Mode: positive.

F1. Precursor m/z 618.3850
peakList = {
    133.101: (100, "C10H13+"),
    93.070: (98, "C7H9+"),
    151.112: (97, "C10H15O+"),
    201.112: (44, "C10H17O4+"),
    129.055: 23,
    111.044: (21, "C6H7O2+"),
    147.065: 15,
    329.160: (10, "C16H25O7+"),
    183.102: (9, "C10H15O3+"),
    215.128: (9, "C11H19O4+"),
    151.076: (8, "C9H11O2+"),
    101.060: (8, "C5H9O2+"),
    91.054: (7, "C7H7+"),
    401.217: (7, "C20H33O8+"),
    169.086: (7, "C9H13O3+"),
    105.070: (7, "C8H9+"),
    143.070: (5, "C7H11O3+"),
    161.081: (5, "C7H13O4+"),
    107.086: (4, "C8H11+"),
    123.080: (4, "C8H11O+"),
    95.049: 4,
    187.097: 3
}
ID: Ion C31H56NO11+, likely [M+NH4]+ of C31H52O11; structure open. It comes off at 10.1 min.

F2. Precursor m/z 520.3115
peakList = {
    201.112: (100, "C10H17O4+"),
    157.122: (73, "C9H17O2+"),
    129.055: 48,
    111.044: (44, "C6H7O2+"),
    183.102: (23, "C10H15O3+"),
    147.065: 23,
    101.060: (18, "C5H9O2+"),
    401.217: (16, "C20H33O8+"),
    329.160: (13, "C16H25O7+"),
    184.073: 9,
    303.180: (8, "C15H27O6+"),
    104.107: 7,
    85.065: (6, "C5H9O+"),
    357.228: (6, "C19H33O6+"),
    83.049: (5, "C5H7O+"),
    103.075: (5, "C5H11O2+"),
    311.149: 4,
    255.159: 3
}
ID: Ion C25H46NO10+, likely [M+NH4]+ of C25H42O10; structure open. It comes off at 10.1 min.

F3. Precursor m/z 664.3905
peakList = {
    201.112: (100, "C10H17O4+"),
    111.044: (98, "C6H7O2+"),
    129.055: 80,
    157.086: (58, "C8H13O3+"),
    229.144: (57, "C12H21O4+"),
    183.102: (39, "C10H15O3+"),
    101.060: (35, "C5H9O2+"),
    147.065: 34,
    175.097: (26, "C8H15O4+"),
    215.128: (21, "C11H19O4+"),
    401.217: (19, "C20H33O8+"),
    161.081: (17, "C7H13O4+"),
    83.049: (15, "C5H7O+"),
    143.070: (15, "C7H11O3+"),
    270.315: (12, "C18H40N+"),
    329.160: (12, "C16H25O7+"),
    129.091: (12, "C7H13O2+"),
    255.159: (8, "C14H23O4+"),
    375.202: (8, "C18H31O8+"),
    429.249: (5, "C22H37O8+"),
    115.076: (5, "C6H11O2+"),
    311.149: (4, "C16H23O6+")
}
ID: Ion C32H58NO13+, likely [M+NH4]+ of C32H54O13; structure open. It comes off at 10.1 min.

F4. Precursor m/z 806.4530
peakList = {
    201.112: (100, "C10H17O4+"),
    215.128: (90, "C11H19O4+"),
    111.044: (89, "C6H7O2+"),
    129.055: 64,
    143.070: (58, "C7H11O3+"),
    183.102: (44, "C10H15O3+"),
    161.081: (38, "C7H13O4+"),
    401.218: (35, "C20H33O8+"),
    147.065: 18,
    115.075: (18, "C6H11O2+"),
    101.060: (17, "C5H9O2+"),
    329.159: (16, "C16H25O7+"),
    361.186: (15, "C17H29O8+"),
    83.049: (9, "C5H7O+"),
    255.159: (8, "C14H23O4+"),
    415.233: (7, "C21H35O8+"),
    311.149: (7, "C16H23O6+"),
    806.459: (7, "C39H68NO16+ (precursor)"),
    383.205: 7,
    601.322: (5, "C30H49O12+"),
    529.265: (4, "C26H41O11+"),
    511.258: 4
}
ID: Ion C39H68NO16+, likely [M+NH4]+ of C39H64O16; structure open. It comes off at 10.2 min.

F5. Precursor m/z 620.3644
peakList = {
    215.128: (100, "C11H19O4+"),
    143.070: (51, "C7H11O3+"),
    111.044: (46, "C6H7O2+"),
    161.081: (44, "C7H13O4+"),
    129.055: 22,
    183.102: (18, "C10H15O3+"),
    620.365: (17, "C30H54NO12+ (precursor)"),
    115.075: (17, "C6H11O2+"),
    361.186: (11, "C17H29O8+"),
    201.112: (9, "C10H17O4+"),
    401.217: (8, "C20H33O8+"),
    415.233: (7, "C21H35O8+"),
    83.049: (6, "C5H7O+"),
    97.065: 4
}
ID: Ion C30H54NO12+, likely [M+NH4]+ of C30H50O12; structure open. It comes off at 10.2 min.

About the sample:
Source given for the study: environmental samples
Mass spectrometer: Q Exactive
Study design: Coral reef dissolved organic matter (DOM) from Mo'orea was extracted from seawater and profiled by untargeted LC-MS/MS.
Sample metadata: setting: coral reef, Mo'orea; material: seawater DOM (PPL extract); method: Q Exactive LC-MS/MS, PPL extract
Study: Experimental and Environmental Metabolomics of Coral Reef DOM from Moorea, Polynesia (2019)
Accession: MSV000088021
